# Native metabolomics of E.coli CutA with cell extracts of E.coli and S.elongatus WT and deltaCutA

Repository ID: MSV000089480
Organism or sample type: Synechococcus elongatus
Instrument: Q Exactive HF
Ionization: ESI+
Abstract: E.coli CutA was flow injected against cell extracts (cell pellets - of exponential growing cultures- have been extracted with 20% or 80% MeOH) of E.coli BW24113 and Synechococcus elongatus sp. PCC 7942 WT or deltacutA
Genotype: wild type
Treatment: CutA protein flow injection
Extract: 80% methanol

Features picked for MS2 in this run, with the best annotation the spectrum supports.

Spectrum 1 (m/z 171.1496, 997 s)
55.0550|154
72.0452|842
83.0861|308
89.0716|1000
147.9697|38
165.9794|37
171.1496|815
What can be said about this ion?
Main product ions: 89.0716 C3H9N2O+, 83.0861 C6H11+, 72.0452 C3H6NO+, 55.0550 C4H7+. Ion C9H19N2O+, likely [M+H]+ of C9H18N2O; structure open. Confidence 0.90.
Candidates for C9H18N2O [M+H]+, with the chance of each: 3-Cyclohexyl-1,1-dimethylurea, CN(C)C(=O)NC1CCCCC1 28%; other 72%

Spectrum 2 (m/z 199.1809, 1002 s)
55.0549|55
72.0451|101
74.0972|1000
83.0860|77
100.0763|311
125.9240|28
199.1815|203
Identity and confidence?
Fragment formulas: 100.0763 C5H10NO+, 83.0860 C6H11+, 74.0972 C4H12N+, 72.0451 C3H6NO+, 55.0549 C4H7+. Ion C11H23N2O+, likely [M+H]+ of C11H22N2O; structure open. Class: Organic carbonic acids and derivatives. Confidence 0.96.
Candidates for C11H22N2O [M+H]+, with the chance of each: 3-cyclohexyl-1,1-diethylurea, CCN(CC)C(=O)NC1CCCCC1 20%; other 80%

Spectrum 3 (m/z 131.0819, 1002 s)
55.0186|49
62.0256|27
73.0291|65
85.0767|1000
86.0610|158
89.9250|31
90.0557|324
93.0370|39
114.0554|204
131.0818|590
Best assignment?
Ion formula C5H11N2O2+; adduct and structure open. Class: Carboxylic acids and derivatives. Confidence 1.00.

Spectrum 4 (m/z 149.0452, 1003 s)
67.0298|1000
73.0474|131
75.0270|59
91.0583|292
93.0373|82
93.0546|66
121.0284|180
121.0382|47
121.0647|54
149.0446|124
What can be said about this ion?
Unassigned.

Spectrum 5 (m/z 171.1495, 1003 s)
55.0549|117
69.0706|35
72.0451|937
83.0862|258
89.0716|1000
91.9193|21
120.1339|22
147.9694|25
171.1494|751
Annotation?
Assigned ions: 89.0716 C3H9N2O+, 83.0862 C6H11+, 72.0451 C3H6NO+, 55.0549 C4H7+. Ion C9H19N2O+, likely [M+H]+ of C9H18N2O; structure open. Confidence 0.90.
Candidates for C9H18N2O [M+H]+, with the chance of each: 3-Cyclohexyl-1,1-dimethylurea, CN(C)C(=O)NC1CCCCC1 28%; other 72%

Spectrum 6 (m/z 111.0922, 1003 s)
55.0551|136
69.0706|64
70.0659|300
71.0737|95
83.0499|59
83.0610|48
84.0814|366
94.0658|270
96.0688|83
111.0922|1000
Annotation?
Fragment formulas: 94.0658 C6H8N+, 84.0814 C5H10N+, 70.0659 C4H8N+, 55.0551 C4H7+. Ion formula C6H11N2+; adduct and structure open. Confidence 1.00.

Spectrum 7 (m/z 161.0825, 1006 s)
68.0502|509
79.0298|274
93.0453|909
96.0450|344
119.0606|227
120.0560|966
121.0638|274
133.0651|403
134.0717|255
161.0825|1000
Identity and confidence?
Assigned ions: 120.0560 C6H6N3+, 93.0453 C5H5N2+, 79.0298 C4H3N2+, 68.0502 C4H6N+. Ion formula C8H9N4+; adduct and structure open. Confidence 1.00.

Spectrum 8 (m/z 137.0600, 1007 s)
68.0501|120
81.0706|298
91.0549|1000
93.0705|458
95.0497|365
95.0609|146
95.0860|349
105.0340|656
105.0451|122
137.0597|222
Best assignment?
Main product ions: 105.0340 C7H5O+, 95.0497 C6H7O+, 93.0705 C7H9+, 91.0549 C7H7+, 81.0706 C6H9+. Ion formula C8H9O2+; adduct and structure open. Class: Benzene and substituted derivatives. Confidence 1.00.

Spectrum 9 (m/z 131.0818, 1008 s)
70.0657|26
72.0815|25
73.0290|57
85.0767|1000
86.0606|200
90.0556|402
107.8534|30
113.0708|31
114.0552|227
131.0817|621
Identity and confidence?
Main product ions: 90.0556 C3H8NO2+, 85.0767 C4H9N2+. Ion formula C5H11N2O2+; adduct and structure open. Class: Carboxylic acids and derivatives. Confidence 1.00.

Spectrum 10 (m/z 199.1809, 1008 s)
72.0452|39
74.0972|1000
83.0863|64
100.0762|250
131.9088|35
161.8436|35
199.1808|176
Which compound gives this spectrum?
Fragments: 100.0762 C5H10NO+, 83.0863 C6H11+, 74.0972 C4H12N+. Ion C11H23N2O+, likely [M+H]+ of C11H22N2O; structure open. Class: Organic carbonic acids and derivatives. Confidence 0.96.
Candidates for C11H22N2O [M+H]+, with the chance of each: 3-cyclohexyl-1,1-diethylurea, CCN(CC)C(=O)NC1CCCCC1 20%; other 80%

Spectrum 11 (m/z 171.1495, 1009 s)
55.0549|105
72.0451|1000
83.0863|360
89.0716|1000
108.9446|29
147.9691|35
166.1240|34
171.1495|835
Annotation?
Fragment formulas: 89.0716 C3H9N2O+, 83.0863 C6H11+, 72.0451 C3H6NO+, 55.0549 C4H7+. Ion C9H19N2O+, likely [M+H]+ of C9H18N2O; structure open. Confidence 0.90.
Candidates for C9H18N2O [M+H]+, with the chance of each: 3-Cyclohexyl-1,1-dimethylurea, CN(C)C(=O)NC1CCCCC1 28%; other 72%

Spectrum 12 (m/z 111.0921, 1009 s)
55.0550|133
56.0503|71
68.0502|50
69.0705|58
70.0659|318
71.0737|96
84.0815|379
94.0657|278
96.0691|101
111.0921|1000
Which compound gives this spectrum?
Main product ions: 84.0815 C5H10N+, 70.0659 C4H8N+. Ion formula C6H11N2+; adduct and structure open. Confidence 1.00.

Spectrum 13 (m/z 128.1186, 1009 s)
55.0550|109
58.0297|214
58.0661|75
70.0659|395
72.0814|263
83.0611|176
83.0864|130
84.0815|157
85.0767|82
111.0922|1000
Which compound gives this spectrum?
Fragment formulas: 111.0922 C6H11N2+, 72.0814 C4H10N+, 70.0659 C4H8N+. Ion formula C6H14N3+; adduct and structure open. Confidence 1.00.
Candidates for C6H13N3 [M+H]+, with the chance of each: 3-(3-aminopropylamino)propanenitrile, N#CCCNCCCN 25%; (2-methyl-1,4,5,6-tetrahydropyrimidin-6-yl)methanamine, CC1=NCCC(CN)N1 5%; other 70%

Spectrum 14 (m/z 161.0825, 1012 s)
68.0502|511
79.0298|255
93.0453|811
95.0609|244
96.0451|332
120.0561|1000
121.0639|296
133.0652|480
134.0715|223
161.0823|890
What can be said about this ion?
Assigned ions: 120.0561 C6H6N3+, 93.0453 C5H5N2+. Ion formula C8H9N4+; adduct and structure open. Confidence 1.00.

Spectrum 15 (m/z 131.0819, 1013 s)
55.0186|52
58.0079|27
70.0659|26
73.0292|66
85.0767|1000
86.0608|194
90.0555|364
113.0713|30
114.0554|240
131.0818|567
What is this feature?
Assigned ions: 114.0554 C5H8NO2+, 90.0555 C3H8NO2+, 86.0608 C4H8NO+, 85.0767 C4H9N2+. Ion formula C5H11N2O2+; adduct and structure open. Class: Carboxylic acids and derivatives. Confidence 1.00.

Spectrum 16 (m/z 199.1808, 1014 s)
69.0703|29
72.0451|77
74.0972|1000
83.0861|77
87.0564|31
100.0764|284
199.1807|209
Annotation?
Assigned ions: 100.0764 C5H10NO+, 83.0861 C6H11+, 74.0972 C4H12N+, 72.0451 C3H6NO+. Ion C11H23N2O+, likely [M+H]+ of C11H22N2O; structure open. Class: Organic carbonic acids and derivatives. Confidence 0.96.
Candidates for C11H22N2O [M+H]+, with the chance of each: 3-cyclohexyl-1,1-diethylurea, CCN(CC)C(=O)NC1CCCCC1 20%; other 80%

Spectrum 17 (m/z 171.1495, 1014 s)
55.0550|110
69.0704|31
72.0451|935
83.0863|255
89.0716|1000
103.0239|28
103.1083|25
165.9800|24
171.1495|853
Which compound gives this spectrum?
Main product ions: 89.0716 C3H9N2O+, 83.0863 C6H11+, 72.0451 C3H6NO+. Ion C9H19N2O+, likely [M+H]+ of C9H18N2O; structure open. Confidence 0.90.
Candidates for C9H18N2O [M+H]+, with the chance of each: 3-Cyclohexyl-1,1-dimethylurea, CN(C)C(=O)NC1CCCCC1 28%; other 72%

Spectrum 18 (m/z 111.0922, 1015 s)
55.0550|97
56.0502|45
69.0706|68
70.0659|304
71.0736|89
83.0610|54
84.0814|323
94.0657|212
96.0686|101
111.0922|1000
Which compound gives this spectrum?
Main product ions: 84.0814 C5H10N+, 70.0659 C4H8N+. Ion formula C6H11N2+; adduct and structure open. Confidence 1.00.

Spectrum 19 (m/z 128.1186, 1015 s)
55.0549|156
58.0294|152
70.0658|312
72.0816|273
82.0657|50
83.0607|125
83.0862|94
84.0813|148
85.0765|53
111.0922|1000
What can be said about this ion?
Ion formula C6H14N3+; adduct and structure open. Confidence 1.00.
Candidates for C6H13N3 [M+H]+, with the chance of each: 3-(3-aminopropylamino)propanenitrile, N#CCCNCCCN 25%; (2-methyl-1,4,5,6-tetrahydropyrimidin-6-yl)methanamine, CC1=NCCC(CN)N1 5%; other 70%

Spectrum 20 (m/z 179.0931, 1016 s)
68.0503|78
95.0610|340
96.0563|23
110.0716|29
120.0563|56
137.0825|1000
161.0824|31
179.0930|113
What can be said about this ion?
Fragments: 137.0825 C6H9N4+, 120.0563 C6H6N3+, 95.0610 C5H7N2+, 68.0503 C4H6N+. Ion formula C8H11N4O+; adduct and structure open. Confidence 1.00.

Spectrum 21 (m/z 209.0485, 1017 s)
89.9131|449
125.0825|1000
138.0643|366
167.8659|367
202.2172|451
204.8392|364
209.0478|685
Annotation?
Unassigned.

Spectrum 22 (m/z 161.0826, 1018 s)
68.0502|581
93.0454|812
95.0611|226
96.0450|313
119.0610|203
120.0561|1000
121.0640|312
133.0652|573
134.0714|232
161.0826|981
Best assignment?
Fragments: 120.0561 C6H6N3+, 93.0454 C5H5N2+, 68.0502 C4H6N+. Ion formula C8H9N4+; adduct and structure open. Confidence 1.00.

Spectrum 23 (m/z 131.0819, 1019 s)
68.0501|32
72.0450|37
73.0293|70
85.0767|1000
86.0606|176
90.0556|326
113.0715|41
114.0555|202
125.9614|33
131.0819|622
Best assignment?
Assigned ions: 90.0556 C3H8NO2+, 85.0767 C4H9N2+. Ion formula C5H11N2O2+; adduct and structure open. Class: Carboxylic acids and derivatives. Confidence 1.00.

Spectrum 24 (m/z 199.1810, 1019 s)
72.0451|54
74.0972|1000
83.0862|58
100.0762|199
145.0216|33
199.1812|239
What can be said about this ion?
Fragments: 100.0762 C5H10NO+, 83.0862 C6H11+, 74.0972 C4H12N+. Ion C11H23N2O+, likely [M+H]+ of C11H22N2O; structure open. Class: Organic carbonic acids and derivatives. Confidence 0.96.
Candidates for C11H22N2O [M+H]+, with the chance of each: 3-cyclohexyl-1,1-diethylurea, CCN(CC)C(=O)NC1CCCCC1 20%; other 80%

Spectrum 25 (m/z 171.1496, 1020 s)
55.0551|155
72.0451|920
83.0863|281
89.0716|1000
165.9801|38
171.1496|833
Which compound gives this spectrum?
Fragment formulas: 89.0716 C3H9N2O+, 83.0863 C6H11+, 72.0451 C3H6NO+, 55.0551 C4H7+. Ion C9H19N2O+, likely [M+H]+ of C9H18N2O; structure open. Confidence 0.90.
Candidates for C9H18N2O [M+H]+, with the chance of each: 3-Cyclohexyl-1,1-dimethylurea, CN(C)C(=O)NC1CCCCC1 28%; other 72%

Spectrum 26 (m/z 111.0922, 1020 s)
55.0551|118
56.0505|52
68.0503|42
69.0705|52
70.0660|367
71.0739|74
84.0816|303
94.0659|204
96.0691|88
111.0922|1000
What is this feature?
Fragments: 94.0659 C6H8N+, 84.0816 C5H10N+, 70.0660 C4H8N+. Ion formula C6H11N2+; adduct and structure open. Confidence 1.00.

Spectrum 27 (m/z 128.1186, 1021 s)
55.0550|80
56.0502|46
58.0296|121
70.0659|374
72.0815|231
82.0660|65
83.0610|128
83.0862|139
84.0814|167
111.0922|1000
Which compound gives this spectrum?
Fragments: 111.0922 C6H11N2+, 72.0815 C4H10N+, 70.0659 C4H8N+. Ion formula C6H14N3+; adduct and structure open. Confidence 1.00.
Candidates for C6H13N3 [M+H]+, with the chance of each: 3-(3-aminopropylamino)propanenitrile, N#CCCNCCCN 25%; (2-methyl-1,4,5,6-tetrahydropyrimidin-6-yl)methanamine, CC1=NCCC(CN)N1 5%; other 70%

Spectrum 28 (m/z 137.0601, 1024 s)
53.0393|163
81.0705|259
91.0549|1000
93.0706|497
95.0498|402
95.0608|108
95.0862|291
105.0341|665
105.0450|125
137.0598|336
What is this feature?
Assigned ions: 105.0341 C7H5O+, 91.0549 C7H7+. Ion formula C8H9O2+; adduct and structure open. Class: Benzene and substituted derivatives. Confidence 1.00.

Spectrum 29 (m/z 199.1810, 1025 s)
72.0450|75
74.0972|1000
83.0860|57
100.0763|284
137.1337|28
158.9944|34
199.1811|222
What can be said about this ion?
Assigned ions: 100.0763 C5H10NO+, 74.0972 C4H12N+. Ion C11H23N2O+, likely [M+H]+ of C11H22N2O; structure open. Class: Organic carbonic acids and derivatives. Confidence 0.96.
Candidates for C11H22N2O [M+H]+, with the chance of each: 3-cyclohexyl-1,1-diethylurea, CCN(CC)C(=O)NC1CCCCC1 20%; other 80%

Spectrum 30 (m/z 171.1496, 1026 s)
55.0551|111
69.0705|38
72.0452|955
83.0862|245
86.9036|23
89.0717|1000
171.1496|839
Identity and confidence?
Fragment formulas: 89.0717 C3H9N2O+, 72.0452 C3H6NO+. Ion C9H19N2O+, likely [M+H]+ of C9H18N2O; structure open. Confidence 0.90.
Candidates for C9H18N2O [M+H]+, with the chance of each: 3-Cyclohexyl-1,1-dimethylurea, CN(C)C(=O)NC1CCCCC1 28%; other 72%

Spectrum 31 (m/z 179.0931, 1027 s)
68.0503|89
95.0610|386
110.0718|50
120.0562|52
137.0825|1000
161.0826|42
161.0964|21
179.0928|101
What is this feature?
Main product ions: 137.0825 C6H9N4+, 95.0610 C5H7N2+. Ion formula C8H11N4O+; adduct and structure open. Confidence 1.00.

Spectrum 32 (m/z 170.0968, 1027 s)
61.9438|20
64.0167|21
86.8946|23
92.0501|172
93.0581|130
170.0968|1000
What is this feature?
Ion formula C12H12N+; adduct and structure open. Class: Benzene and substituted derivatives. Confidence 1.00.

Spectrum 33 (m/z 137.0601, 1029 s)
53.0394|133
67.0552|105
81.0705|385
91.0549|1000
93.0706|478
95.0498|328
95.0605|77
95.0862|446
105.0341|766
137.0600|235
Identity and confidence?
Fragments: 105.0341 C7H5O+, 95.0498 C6H7O+, 93.0706 C7H9+, 91.0549 C7H7+, 81.0705 C6H9+, 53.0394 C4H5+. Ion formula C8H9O2+; adduct and structure open. Class: Benzene and substituted derivatives. Confidence 1.00.

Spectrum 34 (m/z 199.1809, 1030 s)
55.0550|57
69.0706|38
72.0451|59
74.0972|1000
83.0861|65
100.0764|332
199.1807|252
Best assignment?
Fragment formulas: 100.0764 C5H10NO+, 83.0861 C6H11+, 74.0972 C4H12N+. Ion C11H23N2O+, likely [M+H]+ of C11H22N2O; structure open. Class: Organic carbonic acids and derivatives. Confidence 0.96.
Candidates for C11H22N2O [M+H]+, with the chance of each: 3-cyclohexyl-1,1-diethylurea, CCN(CC)C(=O)NC1CCCCC1 20%; other 80%

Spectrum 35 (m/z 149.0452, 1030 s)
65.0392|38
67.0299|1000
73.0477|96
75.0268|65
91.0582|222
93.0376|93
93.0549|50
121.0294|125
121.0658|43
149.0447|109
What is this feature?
No confident match or formula.

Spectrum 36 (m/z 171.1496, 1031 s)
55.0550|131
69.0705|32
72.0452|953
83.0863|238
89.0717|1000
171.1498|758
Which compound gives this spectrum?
Fragment formulas: 89.0717 C3H9N2O+, 83.0863 C6H11+, 72.0452 C3H6NO+, 55.0550 C4H7+. Ion C9H19N2O+, likely [M+H]+ of C9H18N2O; structure open. Confidence 0.91.
Candidates for C9H18N2O [M+H]+, with the chance of each: 3-Cyclohexyl-1,1-dimethylurea, CN(C)C(=O)NC1CCCCC1 28%; other 72%

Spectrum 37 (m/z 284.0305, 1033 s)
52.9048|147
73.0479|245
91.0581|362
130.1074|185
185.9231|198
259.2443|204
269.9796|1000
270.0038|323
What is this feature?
Unassigned.

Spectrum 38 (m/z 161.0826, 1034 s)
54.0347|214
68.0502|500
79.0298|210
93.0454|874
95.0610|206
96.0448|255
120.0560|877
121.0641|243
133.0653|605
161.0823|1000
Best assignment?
Fragments: 120.0560 C6H6N3+, 93.0454 C5H5N2+. Ion formula C8H9N4+; adduct and structure open. Confidence 1.00.
